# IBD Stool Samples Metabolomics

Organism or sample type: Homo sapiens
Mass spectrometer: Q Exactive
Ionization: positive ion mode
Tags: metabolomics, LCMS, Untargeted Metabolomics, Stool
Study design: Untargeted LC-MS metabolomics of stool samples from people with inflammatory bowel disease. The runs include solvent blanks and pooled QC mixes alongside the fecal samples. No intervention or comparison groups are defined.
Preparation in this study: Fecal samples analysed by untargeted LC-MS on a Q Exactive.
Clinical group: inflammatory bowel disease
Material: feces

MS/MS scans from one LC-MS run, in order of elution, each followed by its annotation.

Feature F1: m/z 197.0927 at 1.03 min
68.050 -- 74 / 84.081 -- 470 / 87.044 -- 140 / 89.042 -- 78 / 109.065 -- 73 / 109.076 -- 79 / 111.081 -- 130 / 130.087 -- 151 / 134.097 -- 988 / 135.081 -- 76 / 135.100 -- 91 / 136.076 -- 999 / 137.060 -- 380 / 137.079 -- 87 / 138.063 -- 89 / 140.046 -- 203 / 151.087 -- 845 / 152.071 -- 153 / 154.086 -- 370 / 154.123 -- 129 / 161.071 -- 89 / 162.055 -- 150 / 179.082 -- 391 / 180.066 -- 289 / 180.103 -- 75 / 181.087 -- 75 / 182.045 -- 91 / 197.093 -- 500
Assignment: Ion formula C9H13N2O3+; adduct and structure open. Estimated probability 0.93.
Peak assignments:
  68.050 C4H6N+
  84.081 C5H10N+
  87.044 C4H7O2+
  109.065 C7H9O+
  109.076 C6H9N2+
  111.081 C7H11O+
  130.087 C6H12NO2+
  136.076 C8H10NO+
  137.060 C8H9O2+
  151.087 C8H11N2O+
  152.071 C8H10NO2+
  154.086 C8H12NO2+
  161.071 C9H9N2O+
  162.055 C9H8NO2+
  179.082 C9H11N2O2+
  180.066 C9H10NO3+
  197.093 precursor

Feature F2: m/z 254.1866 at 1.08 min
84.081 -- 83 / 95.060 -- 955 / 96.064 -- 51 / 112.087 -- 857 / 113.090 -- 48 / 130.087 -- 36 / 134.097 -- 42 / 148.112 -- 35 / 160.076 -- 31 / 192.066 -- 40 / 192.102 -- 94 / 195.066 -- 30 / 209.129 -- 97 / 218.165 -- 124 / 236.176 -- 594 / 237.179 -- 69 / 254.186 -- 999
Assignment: Likely formula C13H23N3O2 ([M+H]+, ion C13H24N3O2+). Estimated probability 0.92.
Peak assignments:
  84.081 C5H10N+
  95.060 C5H7N2+
  112.087 C5H10N3+
  134.097 C9H12N+
  209.129 C11H17N2O2+
  218.165 C13H20N3+
  236.176 C13H22N3O+
  254.186 precursor

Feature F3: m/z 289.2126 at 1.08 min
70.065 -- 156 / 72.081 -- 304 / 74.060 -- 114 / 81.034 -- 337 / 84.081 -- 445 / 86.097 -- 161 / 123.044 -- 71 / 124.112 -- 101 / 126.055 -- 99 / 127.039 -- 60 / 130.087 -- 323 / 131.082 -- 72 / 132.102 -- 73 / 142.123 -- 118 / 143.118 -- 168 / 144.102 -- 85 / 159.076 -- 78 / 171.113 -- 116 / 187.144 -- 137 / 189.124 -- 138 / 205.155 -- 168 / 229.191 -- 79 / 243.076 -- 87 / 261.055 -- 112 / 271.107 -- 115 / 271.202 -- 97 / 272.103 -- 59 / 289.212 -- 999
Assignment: Likely formula C14H28N2O4 ([M+H]+, ion C14H29N2O4+). Estimated probability 0.90.
Peak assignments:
  70.065 C4H8N+
  72.081 C4H10N+
  74.060 C3H8NO+
  81.034 C5H5O+
  84.081 C5H10N+
  86.097 C5H12N+
  123.044 C7H7O2+
  124.112 C8H14N+
  126.055 C6H8NO2+
  127.039 C6H7O3+
  130.087 C6H12NO2+
  131.082 C5H11N2O2+
  132.102 C6H14NO2+
  142.123 C8H16NO+
  143.118 C7H15N2O+
  144.102 C7H14NO2+
  159.076 C6H11N2O3+
  171.113 C8H15N2O2+
  187.144 C9H19N2O2+
  189.124 C8H17N2O3+
  205.155 C9H21N2O3+
  229.191 C12H25N2O2+
  271.202 C14H27N2O3+
  289.212 precursor

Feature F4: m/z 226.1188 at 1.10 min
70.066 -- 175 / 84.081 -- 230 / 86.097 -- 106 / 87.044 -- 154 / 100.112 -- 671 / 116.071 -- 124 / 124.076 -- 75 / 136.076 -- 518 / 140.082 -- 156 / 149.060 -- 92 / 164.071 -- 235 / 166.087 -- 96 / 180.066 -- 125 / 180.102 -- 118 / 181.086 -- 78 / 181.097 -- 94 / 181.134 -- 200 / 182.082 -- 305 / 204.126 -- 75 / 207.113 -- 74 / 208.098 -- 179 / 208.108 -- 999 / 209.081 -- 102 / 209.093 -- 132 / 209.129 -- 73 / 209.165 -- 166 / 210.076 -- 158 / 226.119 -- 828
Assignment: Ion formula probably C10H16N3O3+. Estimated probability 0.83.
Peak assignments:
  70.066 C4H8N+
  84.081 C5H10N+
  86.097 C5H12N+
  87.044 C4H7O2+
  100.112 C6H14N+
  116.071 C5H10NO2+
  124.076 C7H10NO+
  136.076 C8H10NO+
  140.082 C6H10N3O+
  149.060 C9H9O2+
  164.071 C9H10NO2+
  166.087 C9H12NO2+
  180.066 C9H10NO3+
  181.097 C9H13N2O2+
  182.082 C9H12NO3+
  208.108 C10H14N3O2+
  209.093 C10H13N2O3+
  226.119 precursor

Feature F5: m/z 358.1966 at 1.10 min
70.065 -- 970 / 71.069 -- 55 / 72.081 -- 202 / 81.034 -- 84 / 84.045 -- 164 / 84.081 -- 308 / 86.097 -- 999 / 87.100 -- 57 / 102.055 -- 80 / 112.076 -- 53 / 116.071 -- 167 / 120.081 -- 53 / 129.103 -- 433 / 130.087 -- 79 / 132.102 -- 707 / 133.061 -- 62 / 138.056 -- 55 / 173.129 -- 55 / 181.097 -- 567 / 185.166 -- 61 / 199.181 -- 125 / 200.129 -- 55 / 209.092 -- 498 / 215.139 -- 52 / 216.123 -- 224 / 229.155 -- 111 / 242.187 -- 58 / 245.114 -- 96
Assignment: Likely formula C16H27N3O6 ([M+H]+, ion C16H28N3O6+). Estimated probability 0.96.
Candidates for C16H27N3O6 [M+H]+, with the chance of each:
  15% Glu-Pro-Ile, CCC(C)C(NC(=O)C1CCCN1C(=O)C(N)CCC(=O)O)C(=O)O
  8% Glu-Pro-Leu, CC(C)CC(NC(=O)C1CCCN1C(=O)C(N)CCC(=O)O)C(=O)O
  6% Glu-Ile-Pro, CCC(C)C(NC(=O)C(N)CCC(=O)O)C(=O)N1CCCC1C(=O)O
  71% none of these
Peak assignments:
  70.065 C4H8N+
  72.081 C4H10N+
  81.034 C5H5O+
  84.045 C4H6NO+
  84.081 C5H10N+
  86.097 C5H12N+
  102.055 C4H8NO2+
  112.076 C6H10NO+
  116.071 C5H10NO2+
  120.081 C8H10N+
  129.103 C6H13N2O+
  130.087 C6H12NO2+
  132.102 C6H14NO2+
  133.061 C4H9N2O3+
  138.056 C7H8NO2+
  173.129 C8H17N2O2+
  181.097 C9H13N2O2+
  185.166 C10H21N2O+
  199.181 C11H23N2O+
  200.129 C10H18NO3+
  209.092 C10H13N2O3+
  215.139 C10H19N2O3+
  216.123 C10H18NO4+
  229.155 C11H21N2O3+
  242.187 C12H24N3O2+
  245.114 C10H17N2O5+

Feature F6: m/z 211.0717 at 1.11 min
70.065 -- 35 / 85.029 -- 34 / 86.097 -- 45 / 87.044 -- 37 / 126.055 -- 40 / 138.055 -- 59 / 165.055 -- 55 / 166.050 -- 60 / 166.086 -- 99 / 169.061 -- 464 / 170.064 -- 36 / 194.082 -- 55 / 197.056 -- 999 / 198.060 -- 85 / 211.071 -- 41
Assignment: Likely formula C9H10N2O4 ([M+H]+, ion C9H11N2O4+). Estimated probability 0.96.
Peak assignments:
  138.055 C7H8NO2+
  166.050 C8H8NO3+
  169.061 C7H9N2O3+
  197.056 C8H9N2O4+
  211.071 precursor

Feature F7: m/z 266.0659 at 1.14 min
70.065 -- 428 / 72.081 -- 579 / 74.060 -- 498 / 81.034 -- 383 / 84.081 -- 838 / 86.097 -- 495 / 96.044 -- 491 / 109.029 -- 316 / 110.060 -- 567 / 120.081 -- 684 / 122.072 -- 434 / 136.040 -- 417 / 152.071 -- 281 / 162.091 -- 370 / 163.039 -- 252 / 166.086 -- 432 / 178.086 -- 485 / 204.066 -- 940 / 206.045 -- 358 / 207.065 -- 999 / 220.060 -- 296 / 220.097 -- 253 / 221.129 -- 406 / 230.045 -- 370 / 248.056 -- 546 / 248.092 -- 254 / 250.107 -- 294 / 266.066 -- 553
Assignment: Ion formula C12H12NO6+; adduct and structure open. Estimated probability 1.00.
Peak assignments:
  70.065 C4H8N+
  81.034 C5H5O+
  96.044 C5H6NO+
  109.029 C6H5O2+
  110.060 C6H8NO+
  120.081 C8H10N+
  136.040 C7H6NO2+
  152.071 C8H10NO2+
  163.039 C9H7O3+
  166.086 C9H12NO2+
  178.086 C10H12NO2+
  204.066 C11H10NO3+
  206.045 C10H8NO4+
  207.065 C11H11O4+
  220.060 C11H10NO4+
  230.045 C12H8NO4+
  248.056 C12H10NO5+
  266.066 precursor

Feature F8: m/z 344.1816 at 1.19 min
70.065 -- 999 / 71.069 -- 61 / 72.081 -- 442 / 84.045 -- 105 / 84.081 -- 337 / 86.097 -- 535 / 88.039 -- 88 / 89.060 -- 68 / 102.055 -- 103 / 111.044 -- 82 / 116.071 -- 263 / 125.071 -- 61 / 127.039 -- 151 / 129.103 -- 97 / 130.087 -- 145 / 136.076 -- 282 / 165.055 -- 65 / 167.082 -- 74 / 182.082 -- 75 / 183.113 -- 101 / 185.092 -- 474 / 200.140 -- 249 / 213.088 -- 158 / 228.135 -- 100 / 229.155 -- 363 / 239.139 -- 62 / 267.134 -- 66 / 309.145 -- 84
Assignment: Likely formula C15H25N3O6 ([M+H]+, ion C15H26N3O6+). Estimated probability 0.94.
Peak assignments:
  70.065 C4H8N+
  72.081 C4H10N+
  84.045 C4H6NO+
  84.081 C5H10N+
  86.097 C5H12N+
  88.039 C3H6NO2+
  89.060 C4H9O2+
  102.055 C4H8NO2+
  111.044 C6H7O2+
  116.071 C5H10NO2+
  125.071 C6H9N2O+
  127.039 C6H7O3+
  129.103 C6H13N2O+
  130.087 C6H12NO2+
  136.076 C8H10NO+
  165.055 C9H9O3+
  167.082 C8H11N2O2+
  182.082 C9H12NO3+
  183.113 C9H15N2O2+
  185.092 C8H13N2O3+
  200.140 C9H18N3O2+
  213.088 C9H13N2O4+
  228.135 C10H18N3O3+
  229.155 C11H21N2O3+
  239.139 C12H19N2O3+
  267.134 C13H19N2O4+
  309.145 C15H21N2O5+

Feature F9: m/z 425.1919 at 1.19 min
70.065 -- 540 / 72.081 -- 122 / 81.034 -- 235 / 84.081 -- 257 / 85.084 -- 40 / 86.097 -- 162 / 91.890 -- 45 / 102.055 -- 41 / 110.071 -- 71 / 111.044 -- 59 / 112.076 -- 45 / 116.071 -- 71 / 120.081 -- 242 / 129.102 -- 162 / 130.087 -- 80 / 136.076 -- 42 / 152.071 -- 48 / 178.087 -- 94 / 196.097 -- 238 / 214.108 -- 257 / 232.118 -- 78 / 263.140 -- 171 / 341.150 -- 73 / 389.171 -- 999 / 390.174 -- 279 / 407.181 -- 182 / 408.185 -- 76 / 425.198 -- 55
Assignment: Likely formula C20H28N2O8 ([M+H]+, ion C20H29N2O8+). Estimated probability 0.96.
Candidates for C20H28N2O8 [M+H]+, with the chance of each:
  10% O=C(O)C(Cc1ccccc1)NC(=O)C1CCCN1CC(=O)C(O)C(O)C(O)CO (in silico)
  9% O=C(O)C(Cc1ccccc1)NC(=O)C1CCCN1CC1(O)OC(CO)C(O)C1O (in silico)
  81% none of these
Peak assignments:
  70.065 C4H8N+
  72.081 C4H10N+
  81.034 C5H5O+
  84.081 C5H10N+
  86.097 C5H12N+
  102.055 C4H8NO2+
  111.044 C6H7O2+
  112.076 C6H10NO+
  116.071 C5H10NO2+
  120.081 C8H10N+
  129.102 C6H13N2O+
  130.087 C6H12NO2+
  136.076 C8H10NO+
  152.071 C8H10NO2+
  178.087 C10H12NO2+
  196.097 C10H14NO3+
  214.108 C10H16NO4+
  232.118 C10H18NO5+
  263.140 C14H19N2O3+
  341.150 C19H21N2O4+
  389.171 C20H25N2O6+
  407.181 C20H27N2O7+

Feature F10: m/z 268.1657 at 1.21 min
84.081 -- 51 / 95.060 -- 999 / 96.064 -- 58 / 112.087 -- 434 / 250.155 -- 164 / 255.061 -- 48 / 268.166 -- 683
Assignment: Likely formula C13H21N3O3 ([M+H]+, ion C13H22N3O3+). Estimated probability 0.97.
Candidates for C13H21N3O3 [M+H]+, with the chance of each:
  18% O=C(O)CCCCCCC(=O)NCCc1cnc[nH]1 (in silico)
  82% none of these
Peak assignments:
  84.081 C5H10N+
  95.060 C5H7N2+
  112.087 C5H10N3+
  250.155 C13H20N3O2+
  268.166 precursor

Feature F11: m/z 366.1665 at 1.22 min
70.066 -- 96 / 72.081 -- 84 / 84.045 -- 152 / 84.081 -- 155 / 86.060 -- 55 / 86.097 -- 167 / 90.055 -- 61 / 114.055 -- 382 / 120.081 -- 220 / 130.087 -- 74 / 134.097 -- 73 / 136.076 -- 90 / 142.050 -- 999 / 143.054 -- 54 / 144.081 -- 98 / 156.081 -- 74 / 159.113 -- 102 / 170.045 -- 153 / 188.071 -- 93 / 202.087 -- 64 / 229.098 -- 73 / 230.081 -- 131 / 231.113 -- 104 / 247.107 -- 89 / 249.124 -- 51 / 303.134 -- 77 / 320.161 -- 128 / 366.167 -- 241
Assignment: Ion formula probably C17H24N3O6+. Estimated probability 0.57.
Peak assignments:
  70.066 C4H8N+
  72.081 C4H10N+
  84.045 C4H6NO+
  84.081 C5H10N+
  86.060 C4H8NO+
  86.097 C5H12N+
  90.055 C3H8NO2+
  114.055 C5H8NO2+
  120.081 C8H10N+
  130.087 C6H12NO2+
  134.097 C9H12N+
  136.076 C8H10NO+
  142.050 C6H8NO3+
  144.081 C10H10N+
  156.081 C11H10N+
  159.113 C7H15N2O2+
  170.045 C7H8NO4+
  188.071 C11H10NO2+
  202.087 C12H12NO2+
  229.098 C13H13N2O2+
  230.081 C13H12NO3+
  231.113 C13H15N2O2+
  247.107 C13H15N2O3+
  249.124 C13H17N2O3+
  303.134 C16H19N2O4+
  320.161 C16H22N3O4+
  366.167 precursor

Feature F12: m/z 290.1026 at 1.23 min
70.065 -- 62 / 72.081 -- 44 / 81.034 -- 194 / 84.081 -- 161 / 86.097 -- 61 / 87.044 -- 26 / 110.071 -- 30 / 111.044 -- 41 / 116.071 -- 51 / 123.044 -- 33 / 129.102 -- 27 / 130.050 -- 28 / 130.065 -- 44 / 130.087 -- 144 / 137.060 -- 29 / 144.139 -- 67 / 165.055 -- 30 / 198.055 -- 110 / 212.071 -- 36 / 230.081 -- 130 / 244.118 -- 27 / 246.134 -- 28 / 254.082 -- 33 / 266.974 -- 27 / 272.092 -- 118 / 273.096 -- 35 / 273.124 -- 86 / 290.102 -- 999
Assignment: Ion formula C15H16NO5+; adduct and structure open. Estimated probability 0.99.
Peak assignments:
  70.065 C4H8N+
  72.081 C4H10N+
  81.034 C5H5O+
  84.081 C5H10N+
  87.044 C4H7O2+
  111.044 C6H7O2+
  116.071 C5H10NO2+
  123.044 C7H7O2+
  130.050 C5H8NO3+
  130.065 C9H8N+
  137.060 C8H9O2+
  165.055 C9H9O3+
  198.055 C12H8NO2+
  212.071 C13H10NO2+
  230.081 C13H12NO3+
  254.082 C15H12NO3+
  272.092 C15H14NO4+
  290.102 precursor

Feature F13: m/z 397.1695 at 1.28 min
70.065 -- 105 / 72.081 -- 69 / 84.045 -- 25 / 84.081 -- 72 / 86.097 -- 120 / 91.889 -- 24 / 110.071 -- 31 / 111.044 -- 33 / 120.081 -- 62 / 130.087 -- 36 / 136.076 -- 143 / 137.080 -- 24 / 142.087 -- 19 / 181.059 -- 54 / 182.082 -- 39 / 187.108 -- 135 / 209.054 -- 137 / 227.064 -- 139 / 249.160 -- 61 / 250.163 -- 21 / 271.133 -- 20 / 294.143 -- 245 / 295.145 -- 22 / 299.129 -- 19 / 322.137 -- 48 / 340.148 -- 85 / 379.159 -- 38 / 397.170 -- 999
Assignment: Likely formula C15H26N4O7 ([M+Na]+, ion C15H26N4NaO7+). Estimated probability 0.97.
Peak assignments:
  70.065 C4H8N+
  72.081 C4H10N+
  84.045 C4H6NO+
  84.081 C5H10N+
  86.097 C5H12N+
  110.071 C5H8N3+
  111.044 C6H7O2+
  120.081 C8H10N+
  130.087 C6H12NO2+
  136.076 C8H10NO+
  142.087 C7H12NO2+
  181.059 C6H10N2NaO3+
  182.082 C9H12NO3+
  187.108 C8H15N2O3+
  209.054 C7H10N2NaO4+
  227.064 C7H12N2NaO5+
  249.160 C14H21N2O2+
  294.143 C12H21N3NaO4+
  322.137 C13H21N3NaO5+
  340.148 C13H23N3NaO6+
  379.159 C15H24N4NaO6+
  397.170 precursor

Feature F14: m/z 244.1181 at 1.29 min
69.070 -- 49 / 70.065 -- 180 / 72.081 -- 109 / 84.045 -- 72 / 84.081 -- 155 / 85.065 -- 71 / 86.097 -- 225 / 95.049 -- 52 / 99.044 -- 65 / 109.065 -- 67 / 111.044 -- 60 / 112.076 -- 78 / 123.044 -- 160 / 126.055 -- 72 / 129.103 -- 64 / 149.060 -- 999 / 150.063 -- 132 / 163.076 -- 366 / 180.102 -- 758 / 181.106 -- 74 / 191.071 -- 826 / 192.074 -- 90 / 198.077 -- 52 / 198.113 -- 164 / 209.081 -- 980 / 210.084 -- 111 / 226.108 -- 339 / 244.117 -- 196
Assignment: Ion formula C11H18NO5+; adduct and structure open. Estimated probability 1.00.
Peak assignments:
  69.070 C5H9+
  85.065 C5H9O+
  95.049 C6H7O+
  99.044 C5H7O2+
  109.065 C7H9O+
  111.044 C6H7O2+
  123.044 C7H7O2+
  149.060 C9H9O2+
  163.076 C10H11O2+
  180.102 C10H14NO2+
  191.071 C11H11O3+
  198.077 C9H12NO4+
  198.113 C10H16NO3+
  209.081 C11H13O4+
  226.108 C11H16NO4+
  244.117 precursor

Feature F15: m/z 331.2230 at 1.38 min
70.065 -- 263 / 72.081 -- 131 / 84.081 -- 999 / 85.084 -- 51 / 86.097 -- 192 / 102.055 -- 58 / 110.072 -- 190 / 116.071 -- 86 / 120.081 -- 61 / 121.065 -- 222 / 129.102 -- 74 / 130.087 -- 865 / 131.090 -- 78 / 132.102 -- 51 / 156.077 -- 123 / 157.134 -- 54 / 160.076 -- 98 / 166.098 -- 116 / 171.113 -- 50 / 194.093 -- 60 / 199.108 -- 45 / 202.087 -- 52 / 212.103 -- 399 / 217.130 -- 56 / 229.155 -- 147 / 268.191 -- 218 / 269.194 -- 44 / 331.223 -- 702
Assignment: Likely formula C16H30N2O5 ([M+H]+, ion C16H31N2O5+). Estimated probability 0.93.
Peak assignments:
  70.065 C4H8N+
  72.081 C4H10N+
  84.081 C5H10N+
  86.097 C5H12N+
  102.055 C4H8NO2+
  116.071 C5H10NO2+
  120.081 C8H10N+
  121.065 C8H9O+
  129.102 C6H13N2O+
  130.087 C6H12NO2+
  132.102 C6H14NO2+
  157.134 C8H17N2O+
  160.076 C10H10NO+
  171.113 C8H15N2O2+
  199.108 C9H15N2O3+
  229.155 C11H21N2O3+
  268.191 C15H26NO3+
  331.223 precursor

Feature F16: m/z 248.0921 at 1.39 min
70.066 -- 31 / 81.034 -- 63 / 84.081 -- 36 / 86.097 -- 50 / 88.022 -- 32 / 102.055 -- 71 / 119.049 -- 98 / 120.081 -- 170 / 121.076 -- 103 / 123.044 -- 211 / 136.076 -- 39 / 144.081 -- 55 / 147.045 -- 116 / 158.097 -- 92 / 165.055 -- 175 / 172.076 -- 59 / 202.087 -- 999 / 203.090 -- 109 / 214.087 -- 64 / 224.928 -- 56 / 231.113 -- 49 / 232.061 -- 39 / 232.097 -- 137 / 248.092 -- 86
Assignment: Likely formula C13H13NO4 ([M+H]+, ion C13H14NO4+). Estimated probability 0.90.
Candidates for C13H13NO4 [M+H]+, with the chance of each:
  38% 2-(but-2-ynoylamino)-3-(4-hydroxyphenyl)propanoic acid, CC#CC(=O)NC(Cc1ccc(O)cc1)C(=O)O
  62% none of these
Peak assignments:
  81.034 C5H5O+
  102.055 C4H8NO2+
  119.049 C8H7O+
  120.081 C8H10N+
  123.044 C7H7O2+
  144.081 C10H10N+
  147.045 C9H7O2+
  158.097 C11H12N+
  165.055 C9H9O3+
  172.076 C11H10NO+
  202.087 C12H12NO2+
  248.092 precursor

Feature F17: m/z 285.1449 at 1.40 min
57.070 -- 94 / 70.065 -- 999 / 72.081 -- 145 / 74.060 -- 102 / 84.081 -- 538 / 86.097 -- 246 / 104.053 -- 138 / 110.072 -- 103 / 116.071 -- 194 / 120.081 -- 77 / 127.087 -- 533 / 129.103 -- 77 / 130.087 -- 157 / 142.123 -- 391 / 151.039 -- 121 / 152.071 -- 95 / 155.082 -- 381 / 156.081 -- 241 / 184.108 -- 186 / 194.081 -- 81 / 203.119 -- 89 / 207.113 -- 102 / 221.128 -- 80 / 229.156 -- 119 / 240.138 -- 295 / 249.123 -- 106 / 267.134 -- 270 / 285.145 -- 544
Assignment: Ion formula probably C13H21N2O5+. Estimated probability 0.64.
Peak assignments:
  57.070 C4H9+
  70.065 C4H8N+
  72.081 C4H10N+
  74.060 C3H8NO+
  84.081 C5H10N+
  86.097 C5H12N+
  116.071 C5H10NO2+
  120.081 C8H10N+
  127.087 C6H11N2O+
  129.103 C6H13N2O+
  130.087 C6H12NO2+
  142.123 C8H16NO+
  151.039 C8H7O3+
  152.071 C8H10NO2+
  155.082 C7H11N2O2+
  156.081 C11H10N+
  194.081 C10H12NO3+
  203.119 C12H15N2O+
  207.113 C11H15N2O2+
  221.128 C12H17N2O2+
  229.156 C11H21N2O3+
  249.123 C13H17N2O3+
  267.134 C13H19N2O4+
  285.145 precursor

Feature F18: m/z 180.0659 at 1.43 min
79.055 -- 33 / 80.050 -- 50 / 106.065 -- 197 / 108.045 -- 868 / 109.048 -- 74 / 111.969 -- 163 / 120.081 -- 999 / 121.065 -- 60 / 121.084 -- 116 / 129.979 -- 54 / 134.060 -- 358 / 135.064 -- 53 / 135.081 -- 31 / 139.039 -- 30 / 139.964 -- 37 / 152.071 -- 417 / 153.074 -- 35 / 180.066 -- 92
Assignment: Ion formula C9H10NO3+; adduct and structure open. Estimated probability 0.99.
Peak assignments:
  80.050 C5H6N+
  106.065 C7H8N+
  108.045 C6H6NO+
  121.065 C8H9O+
  134.060 C8H8NO+
  152.071 C8H10NO2+
  180.066 precursor

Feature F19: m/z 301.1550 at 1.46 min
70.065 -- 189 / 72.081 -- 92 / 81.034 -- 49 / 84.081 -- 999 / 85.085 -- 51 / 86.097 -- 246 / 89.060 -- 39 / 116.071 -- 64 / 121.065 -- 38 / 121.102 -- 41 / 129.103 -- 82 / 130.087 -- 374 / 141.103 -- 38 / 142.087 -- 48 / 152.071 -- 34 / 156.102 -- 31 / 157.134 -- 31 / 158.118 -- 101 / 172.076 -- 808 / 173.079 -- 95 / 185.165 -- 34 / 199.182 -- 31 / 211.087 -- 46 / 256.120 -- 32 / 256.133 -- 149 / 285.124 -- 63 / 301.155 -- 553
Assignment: Ion formula C17H21N2O3+; adduct and structure open. Estimated probability 0.99.
Peak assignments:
  70.065 C4H8N+
  72.081 C4H10N+
  81.034 C5H5O+
  84.081 C5H10N+
  86.097 C5H12N+
  116.071 C5H10NO2+
  121.102 C9H13+
  129.103 C6H13N2O+
  130.087 C6H12NO2+
  142.087 C7H12NO2+
  158.118 C8H16NO2+
  172.076 C11H10NO+
  211.087 C13H11N2O+
  256.133 C16H18NO2+
  285.124 C16H17N2O3+
  301.155 precursor

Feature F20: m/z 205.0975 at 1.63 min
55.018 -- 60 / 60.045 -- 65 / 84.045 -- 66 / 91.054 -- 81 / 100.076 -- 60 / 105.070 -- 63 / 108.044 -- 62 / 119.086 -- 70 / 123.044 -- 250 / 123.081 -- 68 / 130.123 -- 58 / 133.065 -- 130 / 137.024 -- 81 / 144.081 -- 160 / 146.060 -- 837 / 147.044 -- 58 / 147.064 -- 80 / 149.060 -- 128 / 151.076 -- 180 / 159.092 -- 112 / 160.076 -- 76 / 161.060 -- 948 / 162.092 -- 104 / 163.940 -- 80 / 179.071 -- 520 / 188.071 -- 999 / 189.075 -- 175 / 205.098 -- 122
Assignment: Ion formula C11H13N2O2+; adduct and structure open. Estimated probability 1.00.
Peak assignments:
  55.018 C3H3O+
  60.045 C2H6NO+
  84.045 C4H6NO+
  91.054 C7H7+
  100.076 C5H10NO+
  105.070 C8H9+
  108.044 C6H6NO+
  119.086 C9H11+
  123.044 C7H7O2+
  123.081 C8H11O+
  133.065 C9H9O+
  144.081 C10H10N+
  146.060 C9H8NO+
  147.044 C9H7O2+
  149.060 C9H9O2+
  151.076 C9H11O2+
  159.092 C10H11N2+
  160.076 C10H10NO+
  161.060 C10H9O2+
  162.092 C10H12NO+
  188.071 C11H10NO2+
  205.098 precursor

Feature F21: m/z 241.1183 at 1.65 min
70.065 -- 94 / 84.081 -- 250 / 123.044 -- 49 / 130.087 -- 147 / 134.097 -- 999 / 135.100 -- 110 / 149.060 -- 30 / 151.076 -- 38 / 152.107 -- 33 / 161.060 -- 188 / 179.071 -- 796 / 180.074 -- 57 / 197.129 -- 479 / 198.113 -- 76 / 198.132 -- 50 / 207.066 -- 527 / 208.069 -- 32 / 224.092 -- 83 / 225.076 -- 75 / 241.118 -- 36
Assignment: Ion formula probably C11H17N2O4+. Estimated probability 0.89.
Peak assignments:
  70.065 C4H8N+
  84.081 C5H10N+
  123.044 C7H7O2+
  130.087 C6H12NO2+
  134.097 C9H12N+
  161.060 C10H9O2+
  179.071 C10H11O3+
  197.129 C10H17N2O2+
  198.113 C10H16NO3+
  224.092 C11H14NO4+
  241.118 precursor

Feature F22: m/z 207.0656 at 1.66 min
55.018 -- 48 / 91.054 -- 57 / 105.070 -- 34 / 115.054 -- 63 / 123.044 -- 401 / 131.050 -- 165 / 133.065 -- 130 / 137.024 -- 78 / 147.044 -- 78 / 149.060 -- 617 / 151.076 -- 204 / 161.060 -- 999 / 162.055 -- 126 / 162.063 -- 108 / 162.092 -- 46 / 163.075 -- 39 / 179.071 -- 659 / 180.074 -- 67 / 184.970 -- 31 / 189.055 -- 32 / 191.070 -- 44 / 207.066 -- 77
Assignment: Ion formula C11H11O4+; adduct and structure open. Estimated probability 1.00.
Peak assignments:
  55.018 C3H3O+
  91.054 C7H7+
  115.054 C9H7+
  123.044 C7H7O2+
  131.050 C9H7O+
  133.065 C9H9O+
  137.024 C7H5O3+
  147.044 C9H7O2+
  149.060 C9H9O2+
  151.076 C9H11O2+
  161.060 C10H9O2+
  179.071 C10H11O3+
  207.066 precursor
